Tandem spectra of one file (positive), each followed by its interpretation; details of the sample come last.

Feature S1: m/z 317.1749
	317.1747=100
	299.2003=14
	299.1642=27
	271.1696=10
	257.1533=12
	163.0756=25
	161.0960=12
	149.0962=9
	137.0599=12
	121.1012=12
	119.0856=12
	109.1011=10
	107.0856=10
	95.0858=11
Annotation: Ion formula C19H25O4+; adduct and structure open. Confidence 0.99. Observed at 576 s.
Structure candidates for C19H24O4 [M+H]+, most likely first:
- 0.06 COC(=O)C1(C)CCCC2(C)c3ccc(O)cc3C(=O)CCC12
- 0.04 CC1=C2C=C3CCC4C(C)(C)OC(=O)CC4(C)C3CC2OC1=O
- 0.03 gibberellin A9, C=C1CC23CC1CCC2C12CCCC(C)(C(=O)O1)C2C3C(=O)O
- 0.87 none of these

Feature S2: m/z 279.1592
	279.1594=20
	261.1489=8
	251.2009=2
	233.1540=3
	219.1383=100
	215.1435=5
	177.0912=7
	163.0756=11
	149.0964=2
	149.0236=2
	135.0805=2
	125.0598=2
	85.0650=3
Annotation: Fragments: 261.1489 C16H21O3+, 219.1383 C14H19O2+, 163.0756 C10H11O2+. Ion formula C16H23O4+; adduct and structure open. Confidence 1.00. Observed at 576 s.

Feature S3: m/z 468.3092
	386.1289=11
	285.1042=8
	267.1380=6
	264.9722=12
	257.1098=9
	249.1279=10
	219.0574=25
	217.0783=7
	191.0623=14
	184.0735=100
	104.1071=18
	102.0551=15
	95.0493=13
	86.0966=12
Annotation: Main product ions: 184.0735 C5H15NO4P+, 104.1071 C5H14NO+, 102.0551 C4H8NO2+, 95.0493 C6H7O+. lysophosphatidylcholine; LPC 14:0; C22H46NO7P; [M+H]+. Observed at 565 s.

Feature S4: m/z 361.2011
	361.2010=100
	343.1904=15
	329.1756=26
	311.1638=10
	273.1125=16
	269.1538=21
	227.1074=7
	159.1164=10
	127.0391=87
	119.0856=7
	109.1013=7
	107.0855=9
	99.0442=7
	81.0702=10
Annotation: Ion formula C21H29O5+; adduct and structure open. Confidence 1.00. Observed at 552 s.

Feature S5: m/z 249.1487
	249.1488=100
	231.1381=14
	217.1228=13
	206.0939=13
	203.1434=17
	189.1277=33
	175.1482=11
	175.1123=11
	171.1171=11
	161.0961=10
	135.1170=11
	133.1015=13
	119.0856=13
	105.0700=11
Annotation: Ion formula C15H21O3+; adduct and structure open. Confidence 1.00. Observed at 574 s.

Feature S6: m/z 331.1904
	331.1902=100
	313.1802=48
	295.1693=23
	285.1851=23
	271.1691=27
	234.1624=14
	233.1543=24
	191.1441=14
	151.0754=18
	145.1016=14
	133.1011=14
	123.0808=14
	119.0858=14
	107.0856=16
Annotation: Main product ions: 313.1802 C20H25O3+, 271.1691 C18H23O2+. Ion formula C20H27O4+; adduct and structure open. Confidence 1.00. Observed at 570 s.

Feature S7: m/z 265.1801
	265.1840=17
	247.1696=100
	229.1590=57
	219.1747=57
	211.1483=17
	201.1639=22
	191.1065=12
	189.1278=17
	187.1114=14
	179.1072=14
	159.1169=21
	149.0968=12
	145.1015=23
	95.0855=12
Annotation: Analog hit: parthenolide | C=C1C(=O)OC2C1CCC(C)=CCCC1(C)OC21 | [M+H]+ | delta +16.0313 | +CH4. Ion C16H25O3+, neutral C16H24O3. The scaffold is a hypothesis. Observed at 557 s.

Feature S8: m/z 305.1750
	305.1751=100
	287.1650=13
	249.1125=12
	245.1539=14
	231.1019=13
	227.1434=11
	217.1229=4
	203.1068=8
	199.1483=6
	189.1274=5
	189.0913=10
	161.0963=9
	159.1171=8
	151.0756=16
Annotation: Ion formula C18H25O4+; adduct and structure open. Confidence 1.00. Observed at 560 s.

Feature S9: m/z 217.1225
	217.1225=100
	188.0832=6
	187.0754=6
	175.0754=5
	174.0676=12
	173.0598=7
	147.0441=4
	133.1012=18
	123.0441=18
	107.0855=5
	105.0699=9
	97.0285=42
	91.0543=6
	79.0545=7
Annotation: Ion formula C14H17O2+; adduct and structure open. Confidence 1.00. Observed at 569 s.

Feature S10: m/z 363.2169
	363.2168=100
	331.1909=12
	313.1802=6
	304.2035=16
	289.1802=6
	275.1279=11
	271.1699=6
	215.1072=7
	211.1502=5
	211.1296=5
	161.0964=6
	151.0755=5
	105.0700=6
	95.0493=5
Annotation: Main product ions: 331.1909 C20H27O4+, 275.1279 C16H19O4+, 215.1072 C14H15O2+, 161.0964 C11H13O+. C21H31O5+; most likely C21H30O5 as [M+H]+. No structure assigned. Confidence 0.90. Observed at 563 s.

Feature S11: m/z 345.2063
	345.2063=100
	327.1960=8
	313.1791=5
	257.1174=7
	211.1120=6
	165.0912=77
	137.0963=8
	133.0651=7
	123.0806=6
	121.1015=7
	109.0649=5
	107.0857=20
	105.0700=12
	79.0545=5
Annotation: Ion formula C21H29O4+; adduct and structure open. Confidence 1.00. Observed at 557 s.

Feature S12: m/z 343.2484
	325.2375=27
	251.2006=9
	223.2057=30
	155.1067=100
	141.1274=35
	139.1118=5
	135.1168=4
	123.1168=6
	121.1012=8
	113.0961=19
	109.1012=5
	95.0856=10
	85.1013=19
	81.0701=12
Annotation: Ion formula C19H35O5+; adduct and structure open. Confidence 0.94. Observed at 579 s.

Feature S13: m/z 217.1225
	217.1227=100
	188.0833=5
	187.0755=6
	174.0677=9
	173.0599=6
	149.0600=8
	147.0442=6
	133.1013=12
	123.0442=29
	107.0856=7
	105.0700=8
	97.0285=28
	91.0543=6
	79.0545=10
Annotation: Assigned ions: 133.1013 C10H13+, 123.0442 C7H7O2+, 97.0285 C5H5O2+, 79.0545 C6H7+. Ion formula C14H17O2+; adduct and structure open. Confidence 1.00. Observed at 563 s.

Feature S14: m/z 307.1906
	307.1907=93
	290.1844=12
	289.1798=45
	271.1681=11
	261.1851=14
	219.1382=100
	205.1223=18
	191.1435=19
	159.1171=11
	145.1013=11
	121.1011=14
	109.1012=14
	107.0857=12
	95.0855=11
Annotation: Ion formula C18H27O4+; adduct and structure open. Confidence 1.00. Observed at 565 s.

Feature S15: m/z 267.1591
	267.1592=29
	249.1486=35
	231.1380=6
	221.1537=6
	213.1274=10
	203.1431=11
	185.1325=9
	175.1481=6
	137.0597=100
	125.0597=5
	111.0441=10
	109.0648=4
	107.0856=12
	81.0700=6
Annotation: Ion formula C15H23O4+; adduct and structure open. Confidence 1.00. Observed at 552 s.

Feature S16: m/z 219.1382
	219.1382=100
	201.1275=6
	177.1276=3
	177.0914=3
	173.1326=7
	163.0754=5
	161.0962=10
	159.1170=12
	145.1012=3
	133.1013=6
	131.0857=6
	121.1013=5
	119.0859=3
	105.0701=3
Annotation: Ion formula C14H19O2+; adduct and structure open. Confidence 1.00. Observed at 561 s.

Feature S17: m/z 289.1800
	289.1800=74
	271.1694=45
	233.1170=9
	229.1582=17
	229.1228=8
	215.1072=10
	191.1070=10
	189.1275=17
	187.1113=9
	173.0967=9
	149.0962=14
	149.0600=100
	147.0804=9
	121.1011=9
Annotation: Assigned ions: 271.1694 C18H23O2+, 229.1582 C16H21O+, 149.0600 C9H9O2+. Ion formula C18H25O3+; adduct and structure open. Confidence 1.00. Observed at 558 s.

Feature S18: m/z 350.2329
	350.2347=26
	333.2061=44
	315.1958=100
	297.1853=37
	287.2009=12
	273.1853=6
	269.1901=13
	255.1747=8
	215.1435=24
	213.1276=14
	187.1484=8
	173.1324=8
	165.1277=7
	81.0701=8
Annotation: C20H32NO4+; most likely C20H28O4 as [M+NH4]+. No structure assigned. Confidence 0.99. Observed at 565 s.

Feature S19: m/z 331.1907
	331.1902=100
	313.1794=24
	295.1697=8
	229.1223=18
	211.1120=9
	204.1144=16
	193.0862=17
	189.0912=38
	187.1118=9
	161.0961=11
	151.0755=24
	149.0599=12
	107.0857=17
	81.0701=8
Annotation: Ion formula C20H27O4+; adduct and structure open. Confidence 1.00. Observed at 561 s.

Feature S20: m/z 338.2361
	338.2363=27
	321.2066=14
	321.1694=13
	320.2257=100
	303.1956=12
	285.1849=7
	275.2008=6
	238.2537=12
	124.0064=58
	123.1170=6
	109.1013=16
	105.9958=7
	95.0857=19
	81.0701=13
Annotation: Fragments: 320.2257 C16H34NO3S+, 124.0064 C2H6NO3S+, 95.0857 C7H11+. C16H36NO4S+; most likely C16H35NO4S as [M+H]+. No structure assigned. Likely class: Organic sulfonic acids and derivatives. Confidence 0.98. Observed at 557 s.
Structure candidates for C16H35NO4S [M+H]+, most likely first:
- 0.12 CCCCCCCCCCCCCC(O)C(N)CS(=O)(=O)O (in silico)
- 0.88 none of these

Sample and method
Source given for the study: Ocean Environmental Samples
Acquired on: Q Exactive
Sample metadata: method: Q Exactive LC-MS
Project: 220420 PlumesBlooms EnvMetabOrbi
MassIVE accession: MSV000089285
